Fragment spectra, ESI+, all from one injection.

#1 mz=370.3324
240.1962 (100.00)[C14H26NO2+]  212.2012 (27.34)[C13H26NO+]  258.2068 (20.45)[C14H28NO3+]  130.1594 (16.77)[C8H20N+]  370.3313 (10.64)[C22H44NO3+ (precursor)]  241.1995 (8.56)  213.2045 (3.14)  259.2095 (2.93)  156.1393 (2.40)  83.0489 (2.15)  57.0701 (1.94)  100.0762 (1.76)  129.0577 (1.76)  198.1866 (1.59)
Result: Likely formula C22H43NO3 ([M+H]+, ion C22H44NO3+). Class: Fatty Acyls. Confidence 0.99. Retention time: 663 s.

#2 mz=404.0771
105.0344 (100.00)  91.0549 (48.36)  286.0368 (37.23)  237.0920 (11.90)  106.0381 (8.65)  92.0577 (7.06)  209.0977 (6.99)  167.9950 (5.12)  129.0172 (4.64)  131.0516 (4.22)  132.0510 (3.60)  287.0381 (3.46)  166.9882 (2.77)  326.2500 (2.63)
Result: Unknown. Retention time: 619 s.

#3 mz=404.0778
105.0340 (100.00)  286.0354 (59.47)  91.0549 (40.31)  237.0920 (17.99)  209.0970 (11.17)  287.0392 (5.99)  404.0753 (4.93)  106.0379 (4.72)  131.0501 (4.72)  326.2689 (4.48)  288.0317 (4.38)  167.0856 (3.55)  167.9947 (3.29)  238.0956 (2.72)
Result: Unknown. Retention time: 623 s.

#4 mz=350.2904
103.0396 (100.00)[C4H7O3+]  119.0715 (96.68)[C5H11O3+]  103.0760 (88.53)[C5H11O2+]  147.0658 (43.53)[C6H11O4+]  107.0710 (42.19)[C4H11O3+]  165.0761 (37.16)[C6H13O5+]  87.0449 (25.81)[C4H7O2+]  89.0603 (17.48)  57.0704 (11.74)[C4H9+]  85.1010 (10.76)[C6H13+]  45.0342 (8.56)[C2H5O+]  71.0861 (8.19)[C5H11+]  59.0486 (6.48)[C3H7O+]  169.1891 (4.52)
Result: Likely formula C18H36O5 ([M+NH4]+, ion C18H40NO5+). Confidence 0.95. Retention time: 630 s.

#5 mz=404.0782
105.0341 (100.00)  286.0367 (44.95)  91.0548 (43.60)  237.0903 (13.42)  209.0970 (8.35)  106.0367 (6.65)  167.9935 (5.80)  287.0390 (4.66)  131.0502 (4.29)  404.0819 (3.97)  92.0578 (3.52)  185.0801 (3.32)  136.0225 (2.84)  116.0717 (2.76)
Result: Unassigned. Retention time: 621 s.

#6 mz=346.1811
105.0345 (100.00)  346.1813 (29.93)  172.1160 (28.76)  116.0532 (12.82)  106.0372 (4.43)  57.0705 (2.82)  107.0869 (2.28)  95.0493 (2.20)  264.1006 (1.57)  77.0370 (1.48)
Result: Unassigned. Retention time: 621 s.

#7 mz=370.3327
106.0871 (100.00)[C4H12NO2+]  88.0767 (43.99)[C4H10NO+]  370.3325 (19.84)[C22H44NO3+ (precursor)]  309.2805 (5.71)[C20H37O2+]  70.0662 (4.94)[C4H8N+]  107.0902 (4.30)  89.0802 (1.71)  352.3271 (1.71)  97.1017 (1.68)  310.2799 (1.57)  95.0853 (1.35)
Result: [M+H]+ of C22H43NO3. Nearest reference: FA 18:1 amide of diethanolamine; the fit is partial. Class: N-acyl amide. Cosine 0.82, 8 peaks. Retention time: 639 s.

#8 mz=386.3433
386.3431 (100.00)[C26H44NO+ (precursor)]  105.0705 (45.12)[C8H9+]  106.0768 (4.28)  131.0868 (3.63)[C10H11+]
Result: Ion formula C26H44NO+; adduct and structure open. Confidence 1.00. Retention time: 711 s.

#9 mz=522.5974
522.5983 (100.00)[C36H76N+ (precursor)]  298.3480 (10.02)[C20H44N+]  270.3170 (7.46)[C18H40N+]  299.3504 (2.23)  271.3207 (0.97)  57.0709 (0.71)[C4H9+]  71.0859 (0.58)[C5H11+]  296.3407 (0.55)
Result: Ion formula C36H76N+; adduct and structure open. Class: Organonitrogen compounds. Confidence 0.99. Retention time: 727 s.

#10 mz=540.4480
523.4209 (100.00)[C28H59O8+]  540.4476 (58.94)[C28H62NO8+ (precursor)]  89.0602 (37.04)  133.0867 (31.20)  327.2014 (22.24)[C14H31O8+]  524.4251 (22.01)  177.1130 (17.97)  285.2789 (10.84)[C18H37O2+]  329.3058 (6.65)  85.1025 (4.02)[C6H13+]  525.4270 (3.12)  221.1396 (2.98)  328.2048 (2.95)  71.0863 (2.44)
Result: Likely formula C28H58O8 ([M+NH4]+, ion C28H62NO8+). Confidence 0.94. Retention time: 672 s.
Chance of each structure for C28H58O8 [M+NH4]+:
- CCCCCCCCCCCCCCOCCOCCOCCOCCOCCOCCOCCO 0.52
- other 0.48

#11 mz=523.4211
89.0601 (100.00)  133.0863 (99.02)  327.2003 (30.96)  177.1130 (25.98)  85.1012 (20.64)[C6H13+]  523.4203 (10.32)[C28H59O8+ (precursor)]  71.0860 (9.99)[C5H11+]  45.0346 (9.55)[C2H5O+]  221.1395 (9.21)  107.0705 (8.77)[C4H11O3+]  285.2788 (8.10)[C18H37O2+]  197.2257 (7.10)  57.0703 (5.77)[C4H9+]  134.0885 (5.55)
Result: Likely formula C28H58O8 ([M+H]+, ion C28H59O8+). Confidence 0.95. Retention time: 672 s.
Chance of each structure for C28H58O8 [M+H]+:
- CCCCCCCCCCCCCCOCCOCCOCCOCCOCCOCCOCCO 0.47
- other 0.53

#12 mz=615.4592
597.4484 (100.00)[C33H61N2O7+]  579.4374 (70.95)[C33H59N2O6+]  615.4587 (61.04)[C33H63N2O8+ (precursor)]  97.0291 (51.51)[C5H5O2+]  196.1342 (41.19)[C11H18NO2+]  598.4523 (24.98)  580.4406 (20.74)  109.1019 (20.57)[C8H13+]  415.2546 (16.08)  214.1449 (14.97)[C11H20NO3+]  402.3234 (14.40)[C22H44NO5+]  114.0554 (10.67)[C5H8NO2+]  84.0813 (10.21)[C5H10N+]  152.1078 (9.18)[C9H14NO+]
Result: Tentative composition C33H63N2O8+. Confidence 0.70. Retention time: 640 s.

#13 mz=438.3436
103.0396 (100.00)[C4H7O3+]  421.3165 (44.17)[C22H45O7+]  103.0758 (43.09)[C5H11O2+]  253.1284 (42.38)[C10H21O7+]  207.1235 (35.84)[C9H19O5+]  89.0601 (17.08)[C4H9O2+]  235.1186 (16.33)[C10H19O6+]  257.2482 (16.30)[C16H33O2+]  133.0867 (15.71)[C6H13O3+]  147.0658 (11.51)[C6H11O4+]  191.1289 (10.17)[C9H19O4+]  87.0450 (9.39)[C4H7O2+]  147.1023 (9.12)[C7H15O3+]  422.3193 (8.97)
Result: Likely formula C22H44O7 ([M+NH4]+, ion C22H48NO7+). Confidence 0.97. Retention time: 628 s.
Chance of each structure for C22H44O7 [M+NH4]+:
- 3,6,9,12,15-Pentaoxaheptacosanoicacid, CCCCCCCCCCCCOCCOCCOCCOCCOCC(=O)O 0.49
- other 0.51

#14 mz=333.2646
103.0396 (100.00)[C4H7O3+]  119.0707 (61.33)[C5H11O3+]  103.0760 (43.85)[C5H11O2+]  87.0446 (30.74)[C4H7O2+]  107.0705 (20.54)[C4H11O3+]  89.0607 (18.58)  57.0708 (7.68)[C4H9+]  85.1021 (7.54)[C6H13+]  147.0638 (7.15)  71.0855 (6.34)[C5H11+]  59.0499 (4.59)[C3H7O+]  45.0350 (3.85)  104.0426 (2.38)  120.0742 (2.31)
Result: Likely formula C18H36O5 ([M+H]+, ion C18H37O5+). Confidence 0.98. Retention time: 629 s.

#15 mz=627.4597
196.1339 (100.00)[C11H18NO2+]  97.0288 (82.13)[C5H5O2+]  609.4478 (81.01)[C34H61N2O7+]  591.4378 (54.00)[C34H59N2O6+]  627.4579 (47.44)[C34H63N2O8+ (precursor)]  109.1014 (46.58)[C8H13+]  114.0559 (34.28)[C5H8NO2+]  135.1180 (28.30)[C10H15+]  84.0810 (28.15)[C5H10N+]  152.1075 (24.43)[C9H14NO+]  610.4536 (24.28)  214.1451 (24.15)[C11H20NO3+]  134.0957 (23.57)  95.0854 (21.57)[C7H11+]
Result: Ion C34H63N2O8+; neutral C34H62N2O8, RDBE 5; structure open. Retention time: 633 s.

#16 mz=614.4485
103.0398 (100.00)[C4H7O3+]  614.4496 (50.78)[C30H64NO11+ (precursor)]  89.0599 (28.56)[C4H9O2+]  87.0442 (19.76)[C4H7O2+]  133.0882 (15.15)  97.0288 (13.71)[C5H5O2+]  85.1022 (12.12)[C6H13+]  71.0858 (11.11)[C5H11+]  577.4247 (10.39)  84.0798 (10.25)  196.1330 (8.23)[C11H18NO2+]  596.4420 (7.21)[C30H62NO10+]  597.4198 (7.07)  87.0571 (6.64)
Result: Ion formula C30H64NO11+; adduct and structure open. Confidence 0.92. Retention time: 627 s.

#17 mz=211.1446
211.1449 (100.00)[C11H19N2O2+ (precursor)]  70.0663 (36.28)[C4H8N+]  86.0976 (34.20)[C5H12N+]  98.0609 (27.86)[C5H8NO+]  169.0768 (21.63)  183.1507 (21.37)[C10H19N2O+]  115.0543 (17.10)  138.1277 (16.19)[C9H16N+]  114.0925 (14.25)[C6H12NO+]  140.0500 (8.68)  193.0772 (6.09)  72.0436 (4.79)  167.0592 (4.79)  141.0586 (4.53)
Result: Level 3: C11H18N2O2 | [M+H]+ | Cyclo(proline-leucine) or isomer | CC(C)CC1NC(=O)C2CCCN2C1=O. (Organic acids and derivatives / Carboxylic acids and derivatives). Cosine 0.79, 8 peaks. Retention time: 685 s.

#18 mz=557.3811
84.0813 (100.00)[C5H10N+]  539.3689 (77.20)[C29H51N2O7+]  140.0707 (46.63)[C7H10NO2+]  151.0763 (40.92)[C9H11O2+]  118.0502 (35.77)[C4H8NO3+]  400.3081 (33.37)[C22H42NO5+]  158.0825 (30.08)[C7H12NO3+]  130.0873 (26.37)[C6H12NO2+]  557.3809 (23.05)[C29H53N2O8+ (precursor)]  157.0988 (21.59)[C7H13N2O2+]  540.3766 (16.69)[C29H52N2O7+•]  121.0658 (16.16)[C8H9O+]  175.1079 (14.97)[C7H15N2O3+]  156.1030 (11.52)[C8H14NO2+]
Result: Formula C29H52N2O8 ([M+H]+), rings plus double bonds: 5. No structure assigned. Retention time: 626 s.

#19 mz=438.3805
239.1498 (100.00)[C10H23O6+]  133.0866 (79.59)  89.0608 (60.94)  421.3546 (50.39)[C23H49O6+]  177.1124 (22.53)  71.0865 (12.16)[C5H11+]  240.1519 (9.56)  422.3593 (7.13)  183.2121 (6.65)[C13H27+]  401.2272 (6.32)  45.0336 (6.00)[C2H5O+]  271.2639 (6.00)  107.0716 (5.83)[C4H11O3+]  197.1416 (5.51)
Result: Likely formula C23H48O6 ([M+NH4]+, ion C23H52NO6+). Class: Organooxygen compounds. Confidence 0.96. Retention time: 653 s.
Chance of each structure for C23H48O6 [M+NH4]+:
- 2-[2-[2-[2-(2-tridecoxyethoxy)ethoxy]ethoxy]ethoxy]ethanol, CCCCCCCCCCCCCOCCOCCOCCOCCOCCO 0.30
- other 0.70

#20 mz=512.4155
327.2021 (100.00)[C14H31O8+]  89.0600 (32.81)[C4H9O2+]  133.0856 (24.24)[C6H13O3+]  177.1126 (10.57)[C8H17O4+]  512.4131 (7.39)[C26H58NO8+ (precursor)]  45.0348 (6.43)  328.2059 (4.36)
Result: Likely formula C26H54O8 ([M+NH4]+, ion C26H58NO8+). Class: Organooxygen compounds. Confidence 0.95. Retention time: 624 s.
Chance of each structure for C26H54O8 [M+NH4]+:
- Dodecylheptaglycol, CCCCCCCCCCCCOCCOCCOCCOCCOCCOCCOCCO 0.18
- CCCCCCCCCCC(C)OCCOCCOCCOCCOCCOCCOCCO (in silico) 0.07
- CCCCCCCC(CCCC)OCCOCCOCCOCCOCCOCCOCCO 0.06
- other 0.69

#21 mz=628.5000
628.5002 (100.00)[C32H70NO10+ (precursor)]  89.0604 (42.55)[C4H9O2+]  611.4739 (27.86)[C32H67O10+]  133.0874 (20.79)[C6H13O3+]  177.1136 (7.59)[C8H17O4+]  612.4767 (6.87)  85.1022 (4.47)[C6H13+]  415.2545 (3.50)[C18H39O10+]  329.3072 (2.97)[C20H41O3+]  285.2795 (2.67)[C18H37O2+]  221.1396 (2.49)[C10H21O5+]  71.0864 (2.24)[C5H11+]  45.0341 (2.07)[C2H5O+]  117.0906 (1.76)[C6H13O2+]
Result: Likely formula C32H66O10 ([M+NH4]+, ion C32H70NO10+). Class: Organooxygen compounds. Confidence 0.95. Retention time: 671 s.
Chance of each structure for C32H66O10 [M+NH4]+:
- CCCCCCCCCCCCCCOCCOCCOCCOCCOCCOCCOCCOCCOCCO 0.50
- other 0.50

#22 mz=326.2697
116.0711 (100.00)[C5H10NO2+]  70.0660 (16.85)[C4H8N+]  326.2680 (10.52)[C19H36NO3+ (precursor)]  117.0725 (3.24)  84.0815 (1.97)  81.0723 (1.58)  57.0695 (1.42)  95.0859 (1.39)
Result: Ion formula C19H36NO3+; adduct and structure open. Class: Carboxylic acids and derivatives. Confidence 1.00. Retention time: 620 s.
Chance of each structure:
- 1-tetradecanoylpyrrolidine-2-carboxylic acid, CCCCCCCCCCCCCC(=O)N1CCCC1C(=O)O as [M+H]+ 0.45
- Ser-C16:0, CCCCCCCCCCCCCCCC(=O)NC(CO)C(=O)O as [M+H-H2O]+ 0.09
- other 0.46

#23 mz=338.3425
338.3427 (100.00)[C22H44NO+ (precursor)]  321.3165 (24.95)[C22H41O+]  97.1023 (19.95)[C7H13+]  303.3061 (19.79)[C22H39+]  95.0862 (16.86)[C7H11+]  83.0866 (16.17)[C6H11+]  111.1180 (13.23)[C8H15+]  114.0928 (12.85)[C6H12NO+]  135.1182 (11.48)[C10H15+]  128.1076 (11.01)[C7H14NO+]  100.0766 (10.41)[C5H10NO+]  81.0715 (9.44)  93.0703 (8.87)[C7H9+]  121.1022 (7.92)[C9H13+]
Result: C22H43NO, seen as [M+H]+: FA 22:1 amide. The chain is known only by its carbons and double bonds. Retention time: 742 s.

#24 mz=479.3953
89.0602 (100.00)  133.0865 (94.78)  177.1133 (38.67)  283.1741 (35.82)  85.1014 (14.44)[C6H13+]  57.0704 (10.19)[C4H9+]  107.0734 (9.59)  71.0859 (9.00)[C5H11+]  141.1646 (7.62)[C10H21+]  479.3978 (7.22)[C26H55O7+ (precursor)]  197.2274 (6.23)[C14H29+]  134.0907 (5.74)  195.1246 (5.04)[C8H19O5+]  435.3689 (4.45)[C24H51O6+]
Result: Likely formula C26H54O7 ([M+H]+, ion C26H55O7+). Class: Organooxygen compounds. Confidence 0.96. Retention time: 674 s.
Chance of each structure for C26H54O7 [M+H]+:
- 3,6,9,12,15,18-Hexaoxadotriacontan-1-ol, CCCCCCCCCCCCCCOCCOCCOCCOCCOCCOCCO 0.29
- CCCCCCCCCCCCC(C)OCCOCCOCCOCCOCCOCCO (in silico) 0.05
- other 0.66

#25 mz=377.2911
103.0399 (100.00)[C4H7O3+]  163.0974 (90.67)[C7H15O4+]  87.0449 (35.99)[C4H7O2+]  103.0759 (26.93)[C5H11O2+]  89.0603 (25.73)[C4H9O2+]  147.1024 (16.67)[C7H15O3+]  209.1026 (9.50)[C8H17O6+]  85.1017 (9.09)[C6H13+]  191.0921 (8.43)[C8H15O5+]  107.0721 (6.62)  71.0864 (5.50)[C5H11+]  57.0709 (5.23)[C4H9+]  104.0424 (3.84)  147.0670 (3.65)
Result: Likely formula C20H40O6 ([M+H]+, ion C20H41O6+). Confidence 0.99. Retention time: 629 s.
Chance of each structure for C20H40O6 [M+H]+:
- 2-[2-[2-(2-dodecoxyethoxy)ethoxy]ethoxy]acetic acid, CCCCCCCCCCCCOCCOCCOCCOCC(=O)O 0.23
- other 0.77

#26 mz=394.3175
163.0971 (100.00)[C7H15O4+]  103.0395 (67.38)[C4H7O3+]  209.1021 (43.65)[C8H17O6+]  147.1022 (35.82)[C7H15O3+]  87.0444 (20.35)[C4H7O2+]  191.0916 (19.19)[C8H15O5+]  103.0756 (15.32)[C5H11O2+]  89.0605 (14.36)[C4H9O2+]  257.2480 (12.72)[C16H33O2+]  377.2904 (10.91)[C20H41O6+]  164.1014 (5.38)  85.1016 (5.15)[C6H13+]  107.0714 (3.97)  147.0662 (3.63)
Result: Likely formula C20H40O6 ([M+NH4]+, ion C20H44NO6+). Confidence 0.94. Retention time: 629 s.
Chance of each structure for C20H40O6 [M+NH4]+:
- CCCCCCCCCCCCOC(=O)COCCOCCOCCO (in silico) 0.10
- 2-[2-[2-(2-dodecoxyethoxy)ethoxy]ethoxy]acetic acid, CCCCCCCCCCCCOCCOCCOCCOCC(=O)O 0.04
- other 0.86

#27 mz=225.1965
225.1966 (100.00)[C13H25N2O+ (precursor)]  100.1129 (34.84)[C6H14N+ (piece *NC1CCCCC1)]  143.1183 (20.03)[C7H15N2O+ (piece *NC(=O)NC1CCCCC1)]  83.0864 (10.00)[C6H11+ (piece *C1CCCCC1)]  55.0549 (6.23)[C4H7+]  61.0403 (2.83)  81.0716 (2.59)  95.0875 (2.46)  132.9597 (2.22)  155.9775 (1.85)  177.9574 (1.68)  84.0915 (1.31)  144.1210 (1.31)  167.9948 (1.28)
Result: [M+H]+ of C13H24N2O: Dicyclohexylurea, O=C(NC1CCCCC1)NC1CCCCC1. Class: Organic carbonic acids and derivatives. Confidence 0.97. Retention time: 659 s.
Chance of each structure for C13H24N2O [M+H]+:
- Dicyclohexylurea, O=C(NC1CCCCC1)NC1CCCCC1 0.97
- other 0.03

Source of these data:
Sample origin: Streptomyces sp. BRA-346
Instrument: ESI-qQTOF Impact II
Study design: Streptomyces sp. BRA-346 was cultured in A1 medium with or without chemical elicitors to induce epoxyketone peptide production. Crude ethyl acetate extracts and 50% methanol C8 fractions were compared by UPLC-MS/MS and molecular networking.
This injection: dose: 100 ug/ml; treatment: ampicillin; medium: A1 medium
Data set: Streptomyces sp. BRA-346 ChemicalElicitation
